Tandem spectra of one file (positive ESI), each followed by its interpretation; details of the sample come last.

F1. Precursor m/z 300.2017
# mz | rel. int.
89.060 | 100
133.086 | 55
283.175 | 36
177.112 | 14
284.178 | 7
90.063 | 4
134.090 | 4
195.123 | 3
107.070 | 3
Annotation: Best structure, with high confidence: Hexaethylene glycol, OCCOCCOCCOCCOCCOCCO (C12H26O7, [M+NH4]+). Class: Organooxygen compounds. Confidence 0.94. Retention time: 87 s.
Peaks: 89.060 C4H9O2+ (piece *CCOCCO); 133.086 C6H13O3+ (piece *CCOCCOCCO); 283.175 C12H27O7+ loss of NH3
Possible structures for C12H26O7 [M+NH4]+ (probability): 94% Hexaethylene glycol, OCCOCCOCCOCCOCCOCCO; 6% not listed

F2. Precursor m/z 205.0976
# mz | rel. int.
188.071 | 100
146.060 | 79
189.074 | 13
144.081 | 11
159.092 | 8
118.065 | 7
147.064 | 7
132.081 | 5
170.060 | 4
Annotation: C11H12N2O2, seen as [M+H]+. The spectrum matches Tryptophan, NC(Cc1c[nH]c2ccccc12)C(=O)O (MSI level 2). The isomer O=C(O)CNCc1c[nH]c2ccccc12 fits about as well. Compound class: Organoheterocyclic compounds / Indoles and derivatives. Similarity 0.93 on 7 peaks. Retention time: 90 s.
Peaks: 118.065 C8H8N+ loss of C3H5NO2; 132.081 C9H10N+ loss of C2H3NO2; 144.081 C10H10N+ loss of CH3NO2; 146.060 C9H8NO+ loss of C2H5NO; 159.092 C10H11N2+ loss of CH2O2; 170.060 C11H8NO+ loss of H2O + NH3; 188.071 C11H10NO2+ loss of NH3

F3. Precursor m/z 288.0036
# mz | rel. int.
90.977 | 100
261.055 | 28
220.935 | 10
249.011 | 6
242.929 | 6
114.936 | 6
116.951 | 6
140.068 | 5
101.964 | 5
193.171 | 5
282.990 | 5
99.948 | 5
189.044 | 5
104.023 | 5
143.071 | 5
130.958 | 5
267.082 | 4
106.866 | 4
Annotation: Unassigned. Retention time: 94 s.

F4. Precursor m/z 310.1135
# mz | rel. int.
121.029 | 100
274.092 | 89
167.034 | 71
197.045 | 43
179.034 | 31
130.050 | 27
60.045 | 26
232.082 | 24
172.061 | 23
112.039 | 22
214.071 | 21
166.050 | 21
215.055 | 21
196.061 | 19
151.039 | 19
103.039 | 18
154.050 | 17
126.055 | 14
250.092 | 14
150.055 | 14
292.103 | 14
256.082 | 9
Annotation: N-acetylneuraminate, C11H19NO9, [M+H]+, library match (level 2). SMILES CC(O)=NC1C(O)CC(O)(C(=O)O)OC1C(O)C(O)CO Alternative with the same formula: Aceneuramic acid (CC(=O)NC(C(O)CC(=O)C(=O)O)C(O)C(O)C(O)CO). Class: Organic oxygen compounds / Organooxygen compounds. Retention time: 97 s.
Peaks: 60.045 C2H6NO+; 103.039 C4H7O3+; 112.039 C5H6NO2+; 121.029 C7H5O2+; 126.055 C6H8NO2+; 130.050 C5H8NO3+; 150.055 C8H8NO2+; 151.039 C8H7O3+; 154.050 C7H8NO3+; 166.050 C8H8NO3+; 167.034 C8H7O4+; 172.061 C7H10NO4+; 179.034 C9H7O4+; 196.061 C9H10NO4+; 197.045 C9H9O5+; 214.071 C9H12NO5+ loss of C2H8O4; 215.055 C9H11O6+ loss of C2H9NO3; 232.082 C9H14NO6+ loss of C2H6O3; 250.092 C9H16NO7+ loss of C2H4O2; 256.082 C11H14NO6+ loss of 3 H2O; 274.092 C11H16NO7+ loss of 2 H2O; 292.103 C11H18NO8+ loss of H2O

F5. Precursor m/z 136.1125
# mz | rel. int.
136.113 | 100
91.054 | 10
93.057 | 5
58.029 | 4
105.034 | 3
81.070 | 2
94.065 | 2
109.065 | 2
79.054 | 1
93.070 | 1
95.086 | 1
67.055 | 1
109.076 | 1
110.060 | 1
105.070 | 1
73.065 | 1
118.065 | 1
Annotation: Composition C9H14N+; not identified further. Confidence 1.00. Retention time: 99 s.
Peaks: 67.055 C5H7+ loss of C4H7N; 79.054 C6H7+ loss of C3H7N; 81.070 C6H9+ loss of C3H5N; 91.054 C7H7+ loss of C2H7N; 93.057 C6H7N+•; 93.070 C7H9+ loss of C2H5N; 94.065 C6H8N+ loss of C3H6; 95.086 C7H11+ loss of C2H3N; 105.070 C8H9+ loss of CH5N; 136.113 precursor

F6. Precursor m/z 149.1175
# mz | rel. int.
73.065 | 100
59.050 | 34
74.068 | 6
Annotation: Likely formula C7H16O3 ([M+H]+, ion C7H17O3+). Class: Organooxygen compounds. Confidence 0.97. Retention time: 101 s.
Peaks: 59.050 C3H7O+ loss of C4H10O2; 73.065 C4H9O+ loss of C3H8O2

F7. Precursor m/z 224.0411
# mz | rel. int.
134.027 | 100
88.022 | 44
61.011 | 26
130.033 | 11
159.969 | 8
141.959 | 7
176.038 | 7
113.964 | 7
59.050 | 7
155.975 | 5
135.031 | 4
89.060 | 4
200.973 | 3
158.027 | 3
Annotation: Likely formula C7H13NO3S2 ([M+H]+, ion C7H14NO3S2+). Class: Carboxylic acids and derivatives. Confidence 0.95. Retention time: 103 s.
Peaks: 59.050 C3H7O+; 61.011 C2H5S+; 88.022 C3H6NS+; 113.964 C3NO2S+; 130.033 C5H8NOS+ loss of C2H6O2S; 134.027 C4H8NO2S+ loss of C3H6OS; 176.038 C6H10NO3S+ loss of CH4S
Possible structures for C7H13NO3S2 [M+H]+ (probability): 41% 2-acetamido-3-(methylsulfanylmethylsulfanyl)propanoic acid, CSCSCC(NC(C)=O)C(=O)O; 4% 2-acetamido-4-(methyldisulfanyl)butanoic acid, CSSCCC(NC(C)=O)C(=O)O; 55% not listed

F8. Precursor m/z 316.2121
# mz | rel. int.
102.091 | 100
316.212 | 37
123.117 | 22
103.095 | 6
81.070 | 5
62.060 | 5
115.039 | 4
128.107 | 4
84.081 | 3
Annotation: Likely formula C16H29NO5 ([M+H]+, ion C16H30NO5+). Class: Fatty Acyls. Confidence 0.91. Retention time: 106 s.
Peaks: 62.060 C2H8NO+; 81.070 C6H9+; 102.091 C5H12NO+; 115.039 C5H7O3+; 123.117 C9H15+; 316.212 precursor
Possible structures for C16H29NO5 [M+H]+ (probability): 11% COC(=O)CCC(=O)OCCN1C(C)(C)CC(O)CC1(C)C; 3% CC1(C)CC(OC(=O)CCCC(=O)O)CC(C)(C)N1CCO (in silico); 3% COC(=O)CCC(=O)OC1CC(C)(C)N(CCO)C(C)(C)C1 (in silico); 83% not listed

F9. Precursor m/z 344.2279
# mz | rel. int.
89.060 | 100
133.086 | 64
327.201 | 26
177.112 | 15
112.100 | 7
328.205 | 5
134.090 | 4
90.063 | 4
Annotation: Best structure, with high confidence: heptaethylene glycol, OCCOCCOCCOCCOCCOCCOCCO (C14H30O8, [M+NH4]+). Class: Organooxygen compounds. Confidence 0.96. Retention time: 106 s.
Peaks: 89.060 C4H9O2+ (piece *CCOCCO); 133.086 C6H13O3+ (piece *CCOCCOCCO); 177.112 C8H17O4+ (piece *CCOCCOCCOCCO); 327.201 C14H31O8+ loss of NH3
Possible structures for C14H30O8 [M+NH4]+ (probability): 96% heptaethylene glycol, OCCOCCOCCOCCOCCOCCOCCO; 4% not listed

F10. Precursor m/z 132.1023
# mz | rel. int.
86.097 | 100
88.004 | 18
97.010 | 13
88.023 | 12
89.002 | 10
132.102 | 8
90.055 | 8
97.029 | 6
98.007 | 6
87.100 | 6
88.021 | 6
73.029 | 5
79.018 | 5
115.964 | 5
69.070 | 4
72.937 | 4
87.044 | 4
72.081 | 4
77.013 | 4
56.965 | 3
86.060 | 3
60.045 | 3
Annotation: Likely formula C6H13NO2 ([M+H]+, ion C6H14NO2+). Class: Carboxylic acids and derivatives. Confidence 0.95. Retention time: 107 s.
Peaks: 69.070 C5H9+ loss of CH5NO2; 73.029 C3H5O2+ loss of C3H9N; 86.097 C5H12N+ loss of CH2O2; 87.044 C4H7O2+ loss of C2H7N; 90.055 C3H8NO2+ loss of C3H6; 132.102 precursor
Possible structures for C6H13NO2 [M+H]+ (probability): 10% Leucine, CC(C)CC(N)C(=O)O; 6% Isoleucine, CCC(C)C(N)C(=O)O; 4% Norleucine, CCCCC(N)C(=O)O; 80% not listed

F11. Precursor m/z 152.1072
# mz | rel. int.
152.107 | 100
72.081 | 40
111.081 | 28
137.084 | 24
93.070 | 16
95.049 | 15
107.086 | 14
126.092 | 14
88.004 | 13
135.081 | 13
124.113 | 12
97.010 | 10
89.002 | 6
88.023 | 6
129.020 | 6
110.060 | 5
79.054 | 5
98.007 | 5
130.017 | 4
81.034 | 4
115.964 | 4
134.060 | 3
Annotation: Composition C9H14NO+; not identified further. Confidence 0.93. Retention time: 107 s.
Peaks: 72.081 C4H10N+ loss of C5H4O; 79.054 C6H7+ loss of C3H7NO; 81.034 C5H5O+ loss of C4H9N; 93.070 C7H9+ loss of C2H5NO; 95.049 C6H7O+ loss of C3H7N; 107.086 C8H11+ loss of CH3NO; 110.060 C6H8NO+ loss of C3H6; 111.081 C7H11O+ loss of C2H3N; 124.113 C8H14N+ loss of CO; 126.092 C7H12NO+ loss of C2H2; 135.081 C9H11O+ loss of NH3; 137.084 C8H11NO+•; 152.107 precursor

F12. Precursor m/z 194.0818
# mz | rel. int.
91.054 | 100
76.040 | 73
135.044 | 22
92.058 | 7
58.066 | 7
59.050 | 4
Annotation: Best structure, with high confidence: Phenylacetylglycine, O=C(O)CNC(=O)Cc1ccccc1 (C10H11NO3, [M+H]+). Class: Carboxylic acids and derivatives. Confidence 0.93. Retention time: 109 s.
Peaks: 58.066 C3H8N+; 59.050 C3H7O+; 76.040 C2H6NO2+; 91.054 C7H7+ benzyl/tropylium; 135.044 C8H7O2+ loss of C2H5NO
Possible structures for C10H11NO3 [M+H]+ (probability): 93% Phenylacetylglycine, O=C(O)CNC(=O)Cc1ccccc1; 7% not listed

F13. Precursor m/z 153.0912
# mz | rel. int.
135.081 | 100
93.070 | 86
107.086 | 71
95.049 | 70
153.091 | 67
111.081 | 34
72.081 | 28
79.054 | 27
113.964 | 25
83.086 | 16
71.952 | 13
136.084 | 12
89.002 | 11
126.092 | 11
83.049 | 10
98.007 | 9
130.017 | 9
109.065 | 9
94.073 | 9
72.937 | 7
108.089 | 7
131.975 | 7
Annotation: Composition C9H13O2+; not identified further. Confidence 1.00. Retention time: 111 s.
Peaks: 79.054 C6H7+ loss of C3H6O2; 83.049 C5H7O+ loss of C4H6O; 83.086 C6H11+ loss of C3H2O2; 93.070 C7H9+ loss of C2H4O2; 95.049 C6H7O+ loss of C3H6O; 107.086 C8H11+ loss of CH2O2; 109.065 C7H9O+ loss of C2H4O; 111.081 C7H11O+ loss of C2H2O; 135.081 C9H11O+ loss of H2O; 153.091 precursor

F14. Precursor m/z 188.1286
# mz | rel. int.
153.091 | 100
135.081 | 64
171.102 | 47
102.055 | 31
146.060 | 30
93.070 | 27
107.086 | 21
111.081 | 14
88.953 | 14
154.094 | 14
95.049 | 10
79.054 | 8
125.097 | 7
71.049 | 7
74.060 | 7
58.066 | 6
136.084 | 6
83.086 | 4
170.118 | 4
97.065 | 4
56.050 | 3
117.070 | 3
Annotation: Composition C9H18NO3+; not identified further. Confidence 1.00. Retention time: 115 s.
Peaks: 71.049 C4H7O+; 79.054 C6H7+; 93.070 C7H9+ loss of C2H9NO3; 95.049 C6H7O+ loss of C3H11NO2; 107.086 C8H11+ loss of CH7NO3; 111.081 C7H11O+ loss of C2H7NO2; 125.097 C8H13O+ loss of CH5NO2; 135.081 C9H11O+ loss of 2 H2O + NH3; 153.091 C9H13O2+ loss of H2O + NH3; 171.102 C9H15O3+ loss of NH3

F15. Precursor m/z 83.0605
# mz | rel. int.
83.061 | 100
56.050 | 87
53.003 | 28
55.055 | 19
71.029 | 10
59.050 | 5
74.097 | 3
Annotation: Likely formula C4H6N2 ([M+H]+, ion C4H7N2+). Confidence 0.96. Retention time: 121 s.
Peaks: 56.050 C3H6N+ loss of HCN; 83.061 precursor
Possible structures for C4H6N2 [M+H]+ (probability): 48% Fomepizole, Cc1cn[nH]c1; 6% 4-methylimidazole, Cc1cnc[nH]1; 46% not listed

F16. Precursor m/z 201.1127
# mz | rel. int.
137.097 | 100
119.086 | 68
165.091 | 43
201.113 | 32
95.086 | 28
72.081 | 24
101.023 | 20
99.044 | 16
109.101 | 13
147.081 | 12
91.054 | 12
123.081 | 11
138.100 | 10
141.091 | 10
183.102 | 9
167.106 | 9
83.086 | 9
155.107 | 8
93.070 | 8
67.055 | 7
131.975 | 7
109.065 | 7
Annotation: Composition C10H17O4+; not identified further. Confidence 1.00. Retention time: 121 s.
Peaks: 67.055 C5H7+; 83.086 C6H11+; 91.054 C7H7+; 93.070 C7H9+; 95.086 C7H11+; 99.044 C5H7O2+; 101.023 C4H5O3+; 109.065 C7H9O+ loss of C3H8O3; 109.101 C8H13+ loss of C2H4O4; 119.086 C9H11+ loss of CH6O4; 123.081 C8H11O+ loss of C2H6O3; 137.097 C9H13O+ loss of CH2O2 + H2O; 141.091 C8H13O2+ loss of C2H4O2; 147.081 C10H11O+ loss of 3 H2O; 155.107 C9H15O2+ loss of CH2O2; 165.091 C10H13O2+ loss of 2 H2O; 183.102 C10H15O3+ loss of H2O; 201.113 precursor

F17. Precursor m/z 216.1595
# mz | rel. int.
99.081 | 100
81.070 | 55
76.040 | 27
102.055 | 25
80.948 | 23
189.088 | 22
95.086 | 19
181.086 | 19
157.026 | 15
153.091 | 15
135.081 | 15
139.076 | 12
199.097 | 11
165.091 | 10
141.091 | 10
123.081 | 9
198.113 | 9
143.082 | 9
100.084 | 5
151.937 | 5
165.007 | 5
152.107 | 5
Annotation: Composition C11H22NO3+; not identified further. Confidence 0.99. Retention time: 121 s.
Peaks: 76.040 C2H6NO2+; 81.070 C6H9+; 95.086 C7H11+; 99.081 C6H11O+; 102.055 C4H8NO2+; 123.081 C8H11O+ loss of C3H11NO2; 135.081 C9H11O+ loss of C2H11NO2; 139.076 C8H11O2+ loss of C3H11NO; 141.091 C8H13O2+ loss of C3H9NO; 152.107 C9H14NO+ loss of C2H8O2; 153.091 C9H13O2+ loss of C2H9NO

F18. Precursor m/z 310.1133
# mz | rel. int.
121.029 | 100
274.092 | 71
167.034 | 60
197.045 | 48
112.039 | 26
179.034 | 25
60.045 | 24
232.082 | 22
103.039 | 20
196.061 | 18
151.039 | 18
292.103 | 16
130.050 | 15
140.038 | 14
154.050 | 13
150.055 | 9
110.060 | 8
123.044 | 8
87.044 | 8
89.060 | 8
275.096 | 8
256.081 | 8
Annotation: N-acetylneuraminate, C11H19NO9, [M+H]+, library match (level 2). SMILES CC(O)=NC1C(O)CC(O)(C(=O)O)OC1C(O)C(O)CO The isomer Aceneuramic acid (CC(=O)NC(C(O)CC(=O)C(=O)O)C(O)C(O)C(O)CO) fits about as well. Belongs to Organic oxygen compounds > Organooxygen compounds. Retention time: 123 s.
Peaks: 60.045 C2H6NO+; 103.039 C4H7O3+; 110.060 C6H8NO+; 112.039 C5H6NO2+; 121.029 C7H5O2+; 123.044 C7H7O2+; 130.050 C5H8NO3+; 150.055 C8H8NO2+; 151.039 C8H7O3+; 154.050 C7H8NO3+; 167.034 C8H7O4+; 179.034 C9H7O4+; 196.061 C9H10NO4+; 197.045 C9H9O5+; 232.082 C9H14NO6+ loss of C2H6O3; 256.081 C11H14NO6+ loss of 3 H2O; 274.092 C11H16NO7+ loss of 2 H2O; 292.103 C11H18NO8+ loss of H2O

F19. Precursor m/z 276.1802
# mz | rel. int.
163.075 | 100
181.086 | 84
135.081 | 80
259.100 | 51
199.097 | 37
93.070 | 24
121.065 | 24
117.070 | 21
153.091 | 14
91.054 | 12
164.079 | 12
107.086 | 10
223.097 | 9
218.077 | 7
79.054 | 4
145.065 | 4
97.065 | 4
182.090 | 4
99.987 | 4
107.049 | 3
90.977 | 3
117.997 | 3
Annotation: Likely formula C13H22O5 ([M+NH4]+, ion C13H26NO5+). Confidence 0.92. Retention time: 123 s.
Peaks: 79.054 C6H7+; 91.054 C7H7+; 93.070 C7H9+; 107.086 C8H11+; 117.070 C9H9+; 121.065 C8H9O+; 135.081 C9H11O+; 163.075 C10H11O2+; 181.086 C10H13O3+ loss of C3H13NO2; 199.097 C10H15O4+ loss of C3H11NO

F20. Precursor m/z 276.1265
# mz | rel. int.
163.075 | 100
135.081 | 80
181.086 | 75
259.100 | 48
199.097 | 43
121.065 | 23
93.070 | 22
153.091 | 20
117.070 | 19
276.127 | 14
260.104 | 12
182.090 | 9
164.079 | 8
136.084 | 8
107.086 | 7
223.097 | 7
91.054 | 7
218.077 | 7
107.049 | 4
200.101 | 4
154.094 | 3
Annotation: Composition C12H22NO4S+; not identified further. Confidence 0.99. Retention time: 125 s.
Peaks: 91.054 C7H7+; 93.070 C7H9+; 107.086 C8H11+; 117.070 C9H9+; 121.065 C8H9O+; 135.081 C9H11O+; 153.091 C9H13O2+; 163.075 C10H11O2+; 181.086 C10H13O3+ loss of C2H9NOS; 199.097 C10H15O4+ loss of C2H7NS; 259.100 C12H19O4S+ loss of NH3; 276.127 precursor

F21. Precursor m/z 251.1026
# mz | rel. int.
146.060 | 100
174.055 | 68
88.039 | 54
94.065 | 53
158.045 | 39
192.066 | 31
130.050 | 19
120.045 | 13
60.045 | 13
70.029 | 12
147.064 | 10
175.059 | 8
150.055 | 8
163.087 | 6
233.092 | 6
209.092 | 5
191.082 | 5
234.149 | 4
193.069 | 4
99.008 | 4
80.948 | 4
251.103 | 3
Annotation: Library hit: CC(=O)NC(CC(=O)c1ccccc1N)C(=O)O; C12H14N2O4; [M+H]+. Retention time: 126 s.
Peaks: 60.045 C2H6NO+; 70.029 C3H4NO+; 88.039 C3H6NO2+; 94.065 C6H8N+ (piece *c1ccccc1N); 99.008 C4H3O3+; 120.045 C7H6NO+ (piece *C(=O)c1ccccc1N); 130.050 C5H8NO3+ (piece *CC(NC(C)=O)C(=O)O); 146.060 C9H8NO+; 150.055 C8H8NO2+; 158.045 C6H8NO4+ (piece *C(=O)CC(NC(C)=O)C(=O)O); 163.087 C9H11N2O+ loss of C3H4O3; 174.055 C10H8NO2+ loss of C2H7NO2; 191.082 C10H11N2O2+ loss of C2H4O2; 192.066 C10H10NO3+ (piece *C(CC(=O)c1ccccc1N)C(=O)O); 209.092 C10H13N2O3+ loss of C2H2O; 233.092 C12H13N2O3+ loss of H2O; 251.103 precursor

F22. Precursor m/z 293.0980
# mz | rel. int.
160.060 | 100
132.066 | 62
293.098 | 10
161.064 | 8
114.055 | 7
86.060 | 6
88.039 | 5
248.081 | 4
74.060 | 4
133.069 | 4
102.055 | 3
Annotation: Putatively EDTA (C10H16N2O8, [M+H]+): O=C(O)CN(CCN(CC(=O)O)CC(=O)O)CC(=O)O. (Organic acids and derivatives > Carboxylic acids and derivatives). Retention time: 129 s.
Peaks: 74.060 C3H8NO+; 86.060 C4H8NO+; 88.039 C3H6NO2+; 102.055 C4H8NO2+; 114.055 C5H8NO2+; 132.066 C5H10NO3+; 160.060 C6H10NO4+ (piece *CCN(CC(=O)O)CC(=O)O); 293.098 precursor

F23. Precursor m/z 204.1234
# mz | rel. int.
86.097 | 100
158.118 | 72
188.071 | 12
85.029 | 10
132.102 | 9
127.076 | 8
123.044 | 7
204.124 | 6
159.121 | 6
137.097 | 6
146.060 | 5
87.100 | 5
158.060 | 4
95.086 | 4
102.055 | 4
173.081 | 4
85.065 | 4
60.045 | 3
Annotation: Composition C9H18NO4+; not identified further. Class: Carboxylic acids and derivatives. Confidence 1.00. Retention time: 130 s.
Peaks: 85.029 C4H5O2+; 86.097 C5H12N+; 95.086 C7H11+; 123.044 C7H7O2+ loss of C2H11NO2; 127.076 C7H11O2+ loss of C2H7NO2; 132.102 C6H14NO2+ loss of C3H4O2; 158.118 C8H16NO2+ loss of CH2O2; 204.124 precursor

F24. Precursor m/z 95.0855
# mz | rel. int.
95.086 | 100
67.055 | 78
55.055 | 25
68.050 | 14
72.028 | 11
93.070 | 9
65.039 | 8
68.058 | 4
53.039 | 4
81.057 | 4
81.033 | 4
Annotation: Composition C7H11+; not identified further. Possibly formed in the source. Confidence 1.00. Retention time: 131 s.
Peaks: 53.039 C4H5+ loss of C3H6; 55.055 C4H7+ loss of C3H4; 65.039 C5H5+ loss of C2H6; 67.055 C5H7+ loss of C2H4; 95.086 precursor

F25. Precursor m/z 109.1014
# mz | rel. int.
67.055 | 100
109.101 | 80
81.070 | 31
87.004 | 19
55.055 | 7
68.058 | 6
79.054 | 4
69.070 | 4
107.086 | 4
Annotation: Composition C8H13+; not identified further. Confidence 1.00. Retention time: 133 s.
Peaks: 55.055 C4H7+ loss of C4H6; 67.055 C5H7+ loss of C3H6; 79.054 C6H7+ loss of C2H6; 81.070 C6H9+ loss of C2H4; 109.101 precursor

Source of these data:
Organism: Mus musculus
Instrument: Q Exactive
Time: 10 weeks
Material: blood plasma
Data set: 2018 Mouse intermittent hypoxia (IH) - Blood plasma
Accession: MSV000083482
